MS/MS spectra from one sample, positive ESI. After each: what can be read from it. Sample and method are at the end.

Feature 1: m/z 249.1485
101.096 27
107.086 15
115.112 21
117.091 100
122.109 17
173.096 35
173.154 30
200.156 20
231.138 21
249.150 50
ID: Composition C15H21O3+; not identified further. Confidence 1.00. tR 485 s.
Fragment ions: 101.096 C6H13O+; 107.086 C8H11+; 115.112 C7H15O+; 117.091 C6H13O2+; 173.096 C12H13O+; 231.138 C15H19O2+; 249.150 C15H21O3+ precursor

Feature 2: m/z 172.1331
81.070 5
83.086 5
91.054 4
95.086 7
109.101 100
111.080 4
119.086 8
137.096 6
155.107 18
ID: Composition C9H18NO2+; not identified further. Confidence 1.00. tR 486 s.
Fragment ions: 81.070 C6H9+; 83.086 C6H11+; 95.086 C7H11+; 109.101 C8H13+; 111.080 C7H11O+; 119.086 C9H11+; 137.096 C9H13O+; 155.107 C9H15O2+

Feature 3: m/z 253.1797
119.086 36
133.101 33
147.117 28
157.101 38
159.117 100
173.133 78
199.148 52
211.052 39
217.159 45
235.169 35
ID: Composition C15H25O3+; not identified further. Confidence 1.00. tR 487 s.
Fragment ions: 119.086 C9H11+; 133.101 C10H13+; 147.117 C11H15+; 157.101 C12H13+; 159.117 C12H15+; 173.133 C13H17+; 199.148 C15H19+; 217.159 C15H21O+; 235.169 C15H23O2+

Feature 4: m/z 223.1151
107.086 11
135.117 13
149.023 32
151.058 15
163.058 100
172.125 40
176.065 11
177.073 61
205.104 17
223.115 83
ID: Composition C13H19OS+; not identified further. Confidence 0.97. tR 487 s.
Fragment ions: 107.086 C8H11+; 135.117 C10H15+; 151.058 C9H11S+; 163.058 C10H11S+; 172.125 C13H16+•; 176.065 C11H12S+•; 177.073 C11H13S+; 205.104 C13H17S+; 223.115 C13H19OS+ precursor

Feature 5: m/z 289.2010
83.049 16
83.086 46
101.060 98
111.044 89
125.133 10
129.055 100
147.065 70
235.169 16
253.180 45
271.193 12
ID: Likely formula C15H28O5 ([M+H]+, ion C15H29O5+). Confidence 0.96. tR 489 s.
Fragment ions: 83.049 C5H7O+; 83.086 C6H11+; 101.060 C5H9O2+; 111.044 C6H7O2+; 125.133 C9H17+; 129.055 C6H9O3+; 147.065 C6H11O4+; 235.169 C15H23O2+; 253.180 C15H25O3+
Ranked candidates for C15H28O5 [M+H]+: 6-(9-hydroxynonoxy)-6-oxohexanoic acid, O=C(O)CCCCC(=O)OCCCCCCCCCO, p=0.25; not listed, p=0.75

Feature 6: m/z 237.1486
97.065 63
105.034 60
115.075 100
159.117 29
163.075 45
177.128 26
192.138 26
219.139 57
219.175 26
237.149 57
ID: Composition C14H21O3+; not identified further. Confidence 1.00. tR 491 s.
Fragment ions: 97.065 C6H9O+; 105.034 C7H5O+; 115.075 C6H11O2+; 159.117 C12H15+; 163.075 C10H11O2+; 177.128 C12H17O+; 219.139 C14H19O2+; 237.149 C14H21O3+ precursor

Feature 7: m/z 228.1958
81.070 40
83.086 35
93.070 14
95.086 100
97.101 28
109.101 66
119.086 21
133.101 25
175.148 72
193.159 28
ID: Composition C13H26NO2+; not identified further. Class: Fatty Acyls. Confidence 1.00. tR 491 s.
Fragment ions: 81.070 C6H9+; 83.086 C6H11+; 93.070 C7H9+; 95.086 C7H11+; 97.101 C7H13+; 109.101 C8H13+; 119.086 C9H11+; 133.101 C10H13+; 175.148 C13H19+; 193.159 C13H21O+

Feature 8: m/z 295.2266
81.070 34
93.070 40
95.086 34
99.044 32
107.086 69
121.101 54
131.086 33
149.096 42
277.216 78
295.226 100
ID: Likely formula C18H30O3 ([M+H]+, ion C18H31O3+). Confidence 0.71. tR 493 s.
Fragment ions: 81.070 C6H9+; 93.070 C7H9+; 95.086 C7H11+; 99.044 C5H7O2+; 107.086 C8H11+; 121.101 C9H13+; 131.086 C10H11+; 149.096 C10H13O+; 277.216 C18H29O2+; 295.226 C18H31O3+ precursor

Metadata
Source given for the study: environmental samples
Acquired on: Q Exactive
Study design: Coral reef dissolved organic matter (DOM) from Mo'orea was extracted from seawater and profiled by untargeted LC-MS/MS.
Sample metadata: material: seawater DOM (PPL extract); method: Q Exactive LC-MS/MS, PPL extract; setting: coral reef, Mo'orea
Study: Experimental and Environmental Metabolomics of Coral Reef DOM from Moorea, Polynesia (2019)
